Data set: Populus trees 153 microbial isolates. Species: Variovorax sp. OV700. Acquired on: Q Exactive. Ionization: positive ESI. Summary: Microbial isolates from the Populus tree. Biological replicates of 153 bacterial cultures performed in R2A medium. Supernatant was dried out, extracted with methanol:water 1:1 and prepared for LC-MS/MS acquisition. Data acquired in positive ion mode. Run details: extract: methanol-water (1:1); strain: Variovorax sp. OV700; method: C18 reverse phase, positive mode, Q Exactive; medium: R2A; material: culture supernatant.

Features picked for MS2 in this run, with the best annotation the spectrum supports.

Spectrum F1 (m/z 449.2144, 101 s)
strong (>30%): 405.2253 [C19H29N6O4+ (CO2 lost)] 449.2152 [precursor]
medium (5-30%): 141.1024 [C7H13N2O+] 183.1244 [C8H15N4O+] 249.1238 [C13H17N2O3+] 258.1566 [C10H20N5O3+] 302.1461 [C11H20N5O5+] 346.1766 [C18H24N3O4+] 388.1983 [C19H26N5O4+ (CH3NO2 lost)] 406.2286
Result: Likely formula C20H28N6O6 ([M+H]+, ion C20H29N6O6+). Confidence 0.97.

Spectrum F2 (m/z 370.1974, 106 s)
strong (>30%): 183.1130 [C9H15N2O2+] 211.1079 [C10H15N2O3+] 239.1029 [C11H15N2O4+] 273.1448 [C12H21N2O5+ (C5H7NO lost)] 370.1976 [precursor]
medium (5-30%): 144.1021 [C7H14NO2+] 209.1286 [C11H17N2O2+] 255.0793 255.1341 [C12H19N2O4+] 329.0800
Result: Likely formula C17H27N3O6 ([M+H]+, ion C17H28N3O6+). Confidence 0.94.

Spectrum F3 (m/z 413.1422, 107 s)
strong (>30%): 136.0620 [C5H6N5+] 162.0412 [C6H4N5O+] 281.0996 [C10H13N6O4+]
medium (5-30%): 120.0657 282.1036 282.1336
weak (<5%): 116.0707 163.0448 178.0866 268.1046 [C10H14N5O4+]
Result: Level 3: C15H20N6O8 | [M+H]+ | N6-Threonylcarbamoyladenosine or isomer | CC(O)C(NC(=O)Nc1ncnc2c1ncn2C1OC(CO)C(O)C1O)C(=O)O. Belongs to Purine nucleosides.

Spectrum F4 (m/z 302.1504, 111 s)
strong (>30%): 158.0967 [C11H12N+]
medium (5-30%): 130.0652 [C9H8N+] 145.0609 [C5H9N2O3+] 168.0810 [C12H10N+] 170.0965 [C12H12N+] 184.0759 [C12H10NO+] 185.1075 [C12H13N2+] 196.0759 [C13H10NO+] 257.1321 285.1237 [C16H17N2O3+ (NH3 lost)]
Result: Likely formula C16H19N3O3 ([M+H]+, ion C16H20N3O3+). Confidence 0.99.
Chance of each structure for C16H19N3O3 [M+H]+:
  CC(NC(=O)C1Cc2c([nH]c3ccccc23)C(C)N1)C(=O)O (in silico), p=0.16
  other, p=0.84

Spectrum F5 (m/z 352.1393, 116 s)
strong (>30%): 136.0759 [C8H10NO+] 232.0971 [C13H14NO3+] 246.0976 [C10H16NO6+] 352.1388 [precursor]
medium (5-30%): 103.0391 [C4H7O3+] 107.0493 [C7H7O+] 120.0808 126.0551 [C6H8NO2+] 132.0657 [C5H10NO3+] 144.0656 [C6H10NO3+]
Result: The ion is C17H22NO7+. Likely class: Carboxylic acids and derivatives. Confidence 0.99.

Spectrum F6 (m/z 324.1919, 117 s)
strong (>30%): 153.1389 [C9H17N2+] 181.1338 [C10H17N2O+] 209.1288 [C11H17N2O2+]
medium (5-30%): 128.0708 [C6H10NO2+] 210.1323 227.1394 [C11H19N2O3+ (C5H7NO lost)] 324.1900 [precursor]
weak (<5%): 130.0865 154.1422 182.1371
Result: Likely formula C16H25N3O4 ([M+H]+, ion C16H26N3O4+). Likely class: Carboxylic acids and derivatives. Confidence 0.98.

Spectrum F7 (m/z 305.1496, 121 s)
strong (>30%): 112.0758 [C6H10NO+] 305.1491 [precursor]
medium (5-30%): 208.0971 [C11H14NO3+ (C5H7NO lost)] 259.1445 [C15H19N2O2+ (CH2O2 lost)]
weak (<5%): 113.0791 146.0966 287.1394
Result: The ion is C16H21N2O4+. Likely class: Carboxylic acids and derivatives. Confidence 0.98.

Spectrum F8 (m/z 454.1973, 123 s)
strong (>30%): 136.0759 [C8H10NO+] 148.0759 [C9H10NO+] 188.0708 [C11H10NO2+] 205.0975 [C11H13N2O2+] 217.1339 [C13H17N2O+] 245.1288 [C14H17N2O2+] 273.1238 [C15H17N2O3+] 292.1296 [C14H18N3O4+] 316.1296 [C16H18N3O4+] 357.1451 [C19H21N2O5+ (C5H7NO lost)]
Result: Likely formula C24H27N3O6 ([M+H]+, ion C24H28N3O6+). Confidence 0.96.

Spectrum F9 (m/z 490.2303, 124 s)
strong (>30%): 127.0868 [C6H11N2O+] 155.0817 [C7H11N2O2+]
medium (5-30%): 171.0767 [C7H11N2O3+] 268.1298 [C12H18N3O4+] 325.1510 [C14H21N4O5+] 336.1559 [C16H22N3O5+] 406.2339 [C21H32N3O5+ (C2N2O2 lost)] 433.2078 [C21H29N4O6+ (C2H3NO lost)] 454.2564 490.2281 [precursor]
Result: Likely formula C23H31N5O7 ([M+H]+, ion C23H32N5O7+). Likely class: Polypeptides. Confidence 0.99.
Chance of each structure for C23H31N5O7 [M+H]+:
  NCC(=O)N1CCCC1C(=O)N1CC(O)CC1C(=O)NCC(=O)NC(Cc1ccccc1)C(=O)O (in silico), p=0.19
  other, p=0.81

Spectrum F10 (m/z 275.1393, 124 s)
strong (>30%): 275.1393 [precursor]
medium (5-30%): 132.0809 [C9H10N+] 178.0864 [C10H12NO2+ (C5H7NO lost)]
weak (<5%): 179.0898 188.0708 [C11H10NO2+ (C4H9NO lost)] 193.9302 201.1388 [C13H17N2+ (C2H2O3 lost)] 202.0865 [C12H12NO2+ (C3H7NO lost)] 205.0975 [C11H13N2O2+ (C4H6O lost)] 211.9409
Result: Likely formula C15H18N2O3 ([M+H]+, ion C15H19N2O3+). Confidence 0.78.

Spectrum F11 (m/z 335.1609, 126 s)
strong (>30%): 142.0865 [C7H12NO2+] 152.0708 [C8H10NO2+] 317.1501 [C17H21N2O4+ (H2O lost)] 335.1605 [precursor]
medium (5-30%): 112.0758 [C6H10NO+] 221.0924 [C11H13N2O3+] 229.1549 238.1077 [C12H16NO4+ (C5H7NO lost)] 263.1394 [C14H19N2O3+ (C3H4O2 lost)] 305.1499 [C16H21N2O4+ (CH2O lost)]
Result: Likely formula C17H22N2O5 ([M+H]+, ion C17H23N2O5+). Likely class: Carboxylic acids and derivatives. Confidence 0.98.

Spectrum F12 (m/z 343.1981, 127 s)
strong (>30%): 343.1981 [precursor]
medium (5-30%): 228.1711 [C11H22N3O2+] 254.1503 [C12H20N3O3+ (C3H7NO2 lost)] 272.1609 [C12H22N3O4+ (C3H5NO lost)] 325.1876 [C15H25N4O4+ (H2O lost)]
weak (<5%): 209.1288 [C11H17N2O2+] 255.1342 [C12H19N2O4+ (C3H8N2O lost)] 297.1927 [C14H25N4O3+ (CH2O2 lost)] 298.0713 326.0665
Result: Best ion formula, uncertain: C15H27N4O5+. Confidence 0.81.

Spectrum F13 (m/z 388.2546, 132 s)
strong (>30%): 133.0861 [C6H13O3+ (*CCOCCOCCO)] 177.1123 [C8H17O4+ (*CCOCCOCCOCCO)]
medium (5-30%): 371.2281 [C16H35O9+ (NH3 lost)]
weak (<5%): 131.0704 134.0894 221.1387 283.1755 [C12H27O7+ (*OCCOCCOCCOCCOCCOCCO)] 327.2017 [C14H31O8+ (*OCCOCCOCCOCCOCCOCCOCCO)] 372.2315
Result: C16H34O9, seen as [M+NH4]+; assigned to Octaethylene glycol, OCCOCCOCCOCCOCCOCCOCCOCCO. Likely class: Organooxygen compounds. Confidence 0.92.
Chance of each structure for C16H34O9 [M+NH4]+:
  Octaethylene glycol, OCCOCCOCCOCCOCCOCCOCCOCCO, p=0.92
  other, p=0.08

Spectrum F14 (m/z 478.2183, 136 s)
strong (>30%): 432.2135 [C22H30N3O6+ (CH2O2 lost)] 478.2190 [precursor]
medium (5-30%): 116.0707 [C5H10NO2+] 129.1024 [C6H13N2O+] 279.1343 [C14H19N2O4+] 286.1077 [C16H16NO4+] 295.1293 [C14H19N2O5+] 304.1187 [C16H18NO5+] 332.1134 [C17H18NO6+] 414.2026 [C22H28N3O5+ (CH2O2 + H2O lost)]
Result: Likely formula C23H31N3O8 ([M+H]+, ion C23H32N3O8+). Confidence 0.94.

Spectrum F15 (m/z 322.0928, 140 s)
strong (>30%): 107.0492 [C7H7O+] 123.0441 [C7H7O2+] 136.0759 [C8H10NO+] 147.0442 [C9H7O2+] 165.0549 [C9H9O3+] 214.0865 [C13H12NO2+] 230.0815 [C13H12NO3+ (C2H4O4 lost)] 248.0920 [C13H14NO4+ (C2H2O3 lost)] 258.0764 [C14H12NO4+ (CH2O2 + H2O lost)] 276.0870 [C14H14NO5+ (CH2O2 lost)]
Result: The ion is C15H16NO7+. Likely class: Carboxylic acids and derivatives. Confidence 1.00.

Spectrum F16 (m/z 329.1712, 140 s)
strong (>30%): 128.0708 [C6H10NO2+] 169.1338 [C9H17N2O+] 183.1494 [C10H19N2O+] 197.1286 [C10H17N2O2+] 224.1649 [C13H22NO2+] 268.1548 [C14H22NO4+ (CH3NO2 lost)]
medium (5-30%): 158.1178 [C8H16NO2+] 170.1371 267.1707 [C14H23N2O3+ (CH2O3 lost)] 329.1712 [precursor]
Result: The ion is C15H25N2O6+. Confidence 0.99.

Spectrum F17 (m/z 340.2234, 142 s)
strong (>30%): 153.1388 [C9H17N2+] 181.1337 [C10H17N2O+] 209.1286 [C11H17N2O2+]
medium (5-30%): 154.1420 167.1545 [C10H19N2+] 182.1371 210.1321 243.1706 [C12H23N2O3+ (C5H7NO lost)] 340.2234 [precursor]
weak (<5%): 223.1444 [C12H19N2O2+]
Result: Likely formula C17H29N3O4 ([M+H]+, ion C17H30N3O4+). Confidence 0.98.

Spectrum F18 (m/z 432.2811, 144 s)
strong (>30%): 133.0861 [C6H13O3+ (*CCOCCOCCO)]
medium (5-30%): 177.1123 [C8H17O4+ (*CCOCCOCCOCCO)] 415.2542 [C18H39O10+ (NH3 lost)]
weak (<5%): 131.0705 134.0894 221.1386 283.1754 327.2016 371.2280
Result: C18H38O10, seen as [M+NH4]+; assigned to Nonaethylene glycol, OCCOCCOCCOCCOCCOCCOCCOCCOCCO. Likely class: Organooxygen compounds. Confidence 0.92.
Chance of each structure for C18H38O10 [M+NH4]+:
  Nonaethylene glycol, OCCOCCOCCOCCOCCOCCOCCOCCOCCO, p=0.92
  other, p=0.08

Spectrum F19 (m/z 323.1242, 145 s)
strong (>30%): 120.0809 166.0864 [C9H12NO2+]
medium (5-30%): 121.0841 158.0450 [C6H8NO4+] 167.0897 177.1023 [C10H13N2O+] 259.1079 [C14H15N2O3+ (CH2O2 + H2O lost)]
weak (<5%): 112.0394 [C5H6NO2+] 140.0343 223.1080 [C11H15N2O3+]
Result: Likely formula C15H18N2O6 ([M+H]+, ion C15H19N2O6+). Likely class: Carboxylic acids and derivatives. Confidence 1.00.
Chance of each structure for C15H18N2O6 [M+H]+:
  O=C(O)CCC(=O)NCC(=O)NC(Cc1ccccc1)C(=O)O (in silico), p=0.21
  other, p=0.79

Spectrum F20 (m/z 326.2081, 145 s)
strong (>30%): 183.1494 [C10H19N2O+] 211.1443 [C11H19N2O2+]
medium (5-30%): 116.0707 [C5H10NO2+] 184.1528 229.1550 [C11H21N2O3+ (C5H7NO lost)]
weak (<5%): 212.1478 326.2077 [precursor]
Result: Likely formula C16H27N3O4 ([M+H]+, ion C16H28N3O4+). Confidence 0.99.
Chance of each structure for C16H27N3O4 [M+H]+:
  Pro-Ile-Pro, CCC(C)C(NC(=O)C1CCCN1)C(=O)N1CCCC1C(=O)O, p=0.47
  Pro-Leu-Pro, CC(C)CC(NC(=O)C1CCCN1)C(=O)N1CCCC1C(=O)O, p=0.14
  other, p=0.39

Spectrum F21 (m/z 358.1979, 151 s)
strong (>30%): 201.1235 [C9H17N2O3+] 213.1236 [C10H17N2O3+] 241.1185 [C11H17N2O4+] 312.1921 [C15H26N3O4+ (CH2O2 lost)]
medium (5-30%): 155.1180 [C8H15N2O+] 156.1021 [C8H14NO2+] 169.1338 [C9H17N2O+] 185.1286 [C9H17N2O2+] 197.1286 [C10H17N2O2+] 245.1137 [C10H17N2O5+]
Result: Likely formula C16H27N3O6 ([M+H]+, ion C16H28N3O6+). Likely class: Carboxylic acids and derivatives. Confidence 0.99.

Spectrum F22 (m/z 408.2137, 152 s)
strong (>30%): 120.0809 130.0864 [C6H12NO2+] 147.1129 [C6H15N2O2+] 294.1815 [C15H24N3O3+]
medium (5-30%): 128.1071 [C7H14NO+] 225.1236 [C11H17N2O3+] 231.1495 [C14H19N2O+] 234.1128 [C13H16NO3+] 390.2027 [C20H28N3O5+ (H2O lost)] 408.2131 [precursor]
Result: Likely formula C20H29N3O6 ([M+H]+, ion C20H30N3O6+). Confidence 0.97.

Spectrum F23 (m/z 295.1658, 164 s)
strong (>30%): 231.1496 [C14H19N2O+ (CH2O2 + H2O lost)] 232.1336 [C14H18NO2+ (CH5NO2 lost)] 277.1551 [C15H21N2O3+ (H2O lost)]
medium (5-30%): 188.1436 [C13H18N+] 213.1389 [C14H17N2+ (CH6O4 lost)] 214.1229 [C14H16NO+ (CH7NO3 lost)] 233.1370 249.1601 [C14H21N2O2+ (CH2O2 lost)] 251.1758 [C14H23N2O2+ (CO2 lost)] 295.1657 [precursor]
Result: The ion is C15H23N2O4+. Confidence 1.00.

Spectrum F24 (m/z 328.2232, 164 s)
strong (>30%): 136.0759 [C8H10NO+] 229.1550 [C11H21N2O3+ (C5H9NO lost)]
medium (5-30%): 128.0708 [C6H10NO2+] 130.0865 [C6H12NO2+] 169.1337 [C9H17N2O+] 184.0971 [C9H14NO3+] 197.1286 [C10H17N2O2+] 212.0920 [C10H14NO4+] 285.1812 [C14H25N2O4+ (C2H5N lost)] 311.1605
Result: Likely formula C16H29N3O4 ([M+H]+, ion C16H30N3O4+). Confidence 0.96.

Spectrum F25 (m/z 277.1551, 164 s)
strong (>30%): 232.1336 [C14H18NO2+ (CH3NO lost)] 277.1550 [precursor]
medium (5-30%): 186.1279 [C13H16N+ (C2H5NO3 lost)] 188.1436 [C13H18N+ (C2H3NO3 lost)] 213.1389 [C14H17N2+ (CH2O2 + H2O lost)] 214.1229 [C14H16NO+ (CH5NO2 lost)] 231.1496 [C14H19N2O+ (CH2O2 lost)] 232.0971 [C13H14NO3+ (C2H7N lost)] 233.1371 249.1600 [C14H21N2O2+ (CO lost)]
Result: The ion is C15H21N2O3+. Confidence 0.99.

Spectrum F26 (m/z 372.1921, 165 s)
strong (>30%): 201.1388 [C13H17N2+] 229.1339 [C14H17N2O+] 257.1288 [C15H17N2O2+]
medium (5-30%): 128.0707 [C6H10NO2+] 132.0809 [C9H10N+] 202.1422 258.1324 275.1394 [C15H19N2O3+ (C5H7NO lost)] 372.1925 [precursor]
weak (<5%): 230.1374
Result: Likely formula C20H25N3O4 ([M+H]+, ion C20H26N3O4+). Likely class: Carboxylic acids and derivatives. Confidence 0.98.

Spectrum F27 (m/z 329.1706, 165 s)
strong (>30%): 128.0708 [C6H10NO2+] 130.0864 [C6H12NO2+] 136.0759 [C8H10NO+] 222.1492 [C13H20NO2+] 229.1550 [C11H21N2O3+] 285.1813 [C14H25N2O4+ (CO2 lost)]
medium (5-30%): 201.1236 [C9H17N2O3+] 212.0920 [C10H14NO4+] 221.1652 [C13H21N2O+] 267.1707 [C14H23N2O3+ (CH2O3 lost)]
Result: Likely formula C15H24N2O6 ([M+H]+, ion C15H25N2O6+). Confidence 0.89.

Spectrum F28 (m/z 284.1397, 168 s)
strong (>30%): 130.0653 [C9H8N+ indolylmethyl (quinolinium)]
medium (5-30%): 131.0686 132.0809 [C9H10N+ (*Cc1c[nH]c2ccccc12)] 153.0661 [C7H9N2O2+ (*C1NC(=O)C2CCCN2C1=O)] 239.1757 284.1396 [precursor]
weak (<5%): 125.0711 [C6H9N2O+] 170.0604 [C11H8NO+]
Result: Neutral formula C16H17N3O2 ([M+H]+); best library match cyclo(L-Trp-L-Pro), SMILES O=C1NC(Cc2c[nH]c3ccccc23)C(=O)N2CCCC12. Compound class: Organic acids and derivatives / Carboxylic acids and derivatives.

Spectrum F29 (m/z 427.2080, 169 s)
strong (>30%): 114.0915 [C6H12NO+] 307.1656 [C16H23N2O4+]
medium (5-30%): 116.0707 [C5H10NO2+] 120.0809 166.0865 [C9H12NO2+] 208.0972 [C11H14NO3+] 261.1602 [C15H21N2O2+] 265.1552 [C14H21N2O3+] 289.1549 [C16H21N2O3+] 343.1657 [C19H23N2O4+ (CH8O4 lost)]
Result: Likely formula C20H30N2O8 ([M+H]+, ion C20H31N2O8+). Confidence 0.93.

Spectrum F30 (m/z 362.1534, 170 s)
strong (>30%): 158.0967 [C11H12N+]
medium (5-30%): 157.0611 [C6H9N2O3+] 159.0590 [C6H11N2OS+] 159.1001 168.0810 170.0602 184.0759 185.1076 [C12H13N2+] 196.0759 345.1272 [C18H21N2O3S+ (NH3 lost)]
Result: Likely formula C18H23N3O3S ([M+H]+, ion C18H24N3O3S+). Likely class: Carboxylic acids and derivatives. Confidence 0.99.
Chance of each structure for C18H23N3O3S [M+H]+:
  CSCCC(NC(=O)C1Cc2c([nH]c3ccccc23)C(C)N1)C(=O)O (in silico), p=0.18
  other, p=0.82

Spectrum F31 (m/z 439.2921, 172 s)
strong (>30%): 183.1494 [C10H19N2O+] 211.1443 [C11H19N2O2+] 229.1550 [C11H21N2O3+] 326.2078 [C16H28N3O4+]
medium (5-30%): 126.0551 [C6H8NO2+] 327.2113 439.2918 [precursor]
weak (<5%): 184.1528 212.1477 230.1585
Result: Likely formula C22H38N4O5 ([M+H]+, ion C22H39N4O5+). Likely class: Polypeptides. Confidence 1.00.
Chance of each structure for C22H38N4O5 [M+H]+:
  CC(C)CC(N)C(=O)N1CCCC1C(=O)N1CCCC1C(=O)NC(CC(C)C)C(=O)O, p=0.09
  CCC(C)C(N)C(=O)N1CCCC1C(=O)N1CCCC1C(=O)NC(CC(C)C)C(=O)O (in silico), p=0.07
  CCC(C)C(NC(=O)C1CCCN1C(=O)C1CCCN1C(=O)C(N)CC(C)C)C(=O)O (in silico), p=0.04
  CCC(C)C(N)C(=O)N1CCCC1C(=O)N1CCCC1C(=O)NC(C(=O)O)C(C)CC (in silico), p=0.04
  other, p=0.76

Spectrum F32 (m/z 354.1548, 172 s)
strong (>30%): 120.0808 216.1022 [C13H14NO2+] 336.1444 [C17H22NO6+ (H2O lost)]
medium (5-30%): 103.0390 [C4H7O3+] 115.0390 [C5H7O3+] 189.0758 [C8H13O5+] 222.1126 [C12H16NO3+] 234.1127 [C13H16NO3+] 244.0970 [C14H14NO3+] 337.1477
Result: Likely formula C17H23NO7 ([M+H]+, ion C17H24NO7+). Likely class: Carboxylic acids and derivatives. Confidence 1.00.

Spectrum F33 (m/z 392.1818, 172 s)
strong (>30%): 120.0809 136.0759 [C8H10NO+] 149.0236 [C8H5O3+] 166.0865 [C9H12NO2+] 199.1079 [C9H15N2O3+]
medium (5-30%): 171.1130 [C8H15N2O2+] 211.1080 [C10H15N2O3+] 229.1550 [C11H21N2O3+] 249.1237 [C13H17N2O3+] 346.1765 [C18H24N3O4+ (CH2O2 lost)]
Result: Likely formula C19H25N3O6 ([M+H]+, ion C19H26N3O6+). Confidence 0.97.

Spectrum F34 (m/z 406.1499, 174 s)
strong (>30%): 120.0809
medium (5-30%): 139.0391 [C7H7O3+] 166.0864 [C9H12NO2+] 222.1128 [C12H16NO3+] 240.1024 [C15H14NO2+] 268.0971 [C16H14NO3+] 286.1076 [C16H16NO4+] 323.1971 371.2183 406.1499 [precursor]
Result: The ion is C20H24NO8+. Likely class: Carboxylic acids and derivatives. Confidence 0.91.

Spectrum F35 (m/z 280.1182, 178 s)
strong (>30%): 120.0809 166.0865 [C9H12NO2+] 216.1022 [C13H14NO2+ (CH2O2 + H2O lost)]
medium (5-30%): 115.0391 [C5H7O3+] 131.0493 [C9H7O+] 217.1056 234.1129 [C13H16NO3+ (CH2O2 lost)] 244.0971 [C14H14NO3+ (2 H2O lost)] 262.1077 [C14H16NO4+ (H2O lost)]
weak (<5%): 144.0657
Result: Likely formula C14H17NO5 ([M+H]+, ion C14H18NO5+). Likely class: Carboxylic acids and derivatives. Confidence 1.00.
Chance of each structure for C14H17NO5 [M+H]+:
  5-[[(1S)-1-carboxy-2-phenylethyl]amino]-5-oxopentanoic acid, O=C(O)CCCC(=O)NC(Cc1ccccc1)C(=O)O, p=0.14
  CC(CC(=O)NC(Cc1ccccc1)C(=O)O)C(=O)O (in silico), p=0.04
  CC(CC(=O)O)C(=O)NC(Cc1ccccc1)C(=O)O (in silico), p=0.04
  other, p=0.78

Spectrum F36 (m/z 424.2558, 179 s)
strong (>30%): 120.0809 219.1607 [C12H19N4+] 247.1556 [C13H19N4O+] 269.1611 [C12H21N4O3+] 275.1505 [C14H19N4O2+]
medium (5-30%): 110.0714 [C5H8N3+] 268.0970 286.1077 293.1610 [C14H21N4O3+] 406.1501
Result: Likely formula C20H33N5O5 ([M+H]+, ion C20H34N5O5+). Likely class: Polypeptides. Confidence 0.98.

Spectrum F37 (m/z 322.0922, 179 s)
strong (>30%): 107.0492 [C7H7O+] 123.0441 [C7H7O2+] 136.0758 [C8H10NO+] 165.0548 [C9H9O3+] 214.0864 [C13H12NO2+] 230.0815 [C13H12NO3+ (C2H4O4 lost)] 248.0920 [C13H14NO4+ (C2H2O3 lost)] 258.0764 [C14H12NO4+ (CH2O2 + H2O lost)] 276.0869 [C14H14NO5+ (CH2O2 lost)]
medium (5-30%): 147.0442 [C9H7O2+]
Result: The ion is C15H16NO7+. Likely class: Carboxylic acids and derivatives. Confidence 1.00.

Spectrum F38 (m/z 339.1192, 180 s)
strong (>30%): 165.0549 [C9H9O3+] 258.0764 [C14H12NO4+ (CH7NO3 lost)] 276.0870 [C14H14NO5+ (CH5NO2 lost)] 322.0925 [C15H16NO7+ (NH3 lost)]
medium (5-30%): 107.0492 [C7H7O+] 182.0814 [C9H12NO3+] 214.0865 [C13H12NO2+] 216.0506 [C8H10NO6+] 230.0815 [C13H12NO3+] 248.0921 [C13H14NO4+ (C2H5NO3 lost)]
Result: The ion is C15H19N2O7+. Likely class: Carboxylic acids and derivatives. Confidence 1.00.
